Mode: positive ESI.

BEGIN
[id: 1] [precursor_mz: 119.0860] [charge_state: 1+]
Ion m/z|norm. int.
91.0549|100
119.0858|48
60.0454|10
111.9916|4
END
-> Ion formula C9H11+; adduct and structure open. Retention time: 17.8 min.
Peaks:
- 91.0549 = C7H7+
- 119.0858 = precursor

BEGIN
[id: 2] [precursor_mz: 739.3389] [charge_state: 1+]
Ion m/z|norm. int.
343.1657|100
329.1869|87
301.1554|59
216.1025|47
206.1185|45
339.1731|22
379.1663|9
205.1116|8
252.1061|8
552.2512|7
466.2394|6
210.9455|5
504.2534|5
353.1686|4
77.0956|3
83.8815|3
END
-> No annotation. Retention time: 17.8 min.

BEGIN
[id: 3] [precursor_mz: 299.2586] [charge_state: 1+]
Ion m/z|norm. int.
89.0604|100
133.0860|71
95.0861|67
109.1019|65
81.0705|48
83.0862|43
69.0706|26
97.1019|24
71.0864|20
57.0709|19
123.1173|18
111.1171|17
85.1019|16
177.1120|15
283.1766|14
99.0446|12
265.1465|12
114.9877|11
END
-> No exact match. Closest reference: stearic acid, CCCCCCCCCCCCCCCCCC(=O)O ([M+H-H2O]+ 267.2682), shifted by +31.9898 (+O2). That gives C18H35O3+. The formula is firmer than the structure. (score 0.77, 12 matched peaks). Retention time: 17.8 min.
Peaks:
- 57.0709 = C4H9+
- 69.0706 = C5H9+
- 71.0864 = C5H11+
- 81.0705 = C6H9+
- 83.0862 = C6H11+
- 85.1019 = C6H13+
- 95.0861 = C7H11+
- 97.1019 = C7H13+
- 99.0446 = C5H7O2+
- 109.1019 = C8H13+
- 111.1171 = C8H15+
- 123.1173 = C9H15+

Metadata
Species: Mus musculus
Instrument: Q-Exactive
Study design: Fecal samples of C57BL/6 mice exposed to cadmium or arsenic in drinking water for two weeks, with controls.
Medium: drinking water
Time: 2 weeks exposure
Material: feces
Strain: C57BL/6
Method: nanoLC Q-Exactive positive DDA
Dataset: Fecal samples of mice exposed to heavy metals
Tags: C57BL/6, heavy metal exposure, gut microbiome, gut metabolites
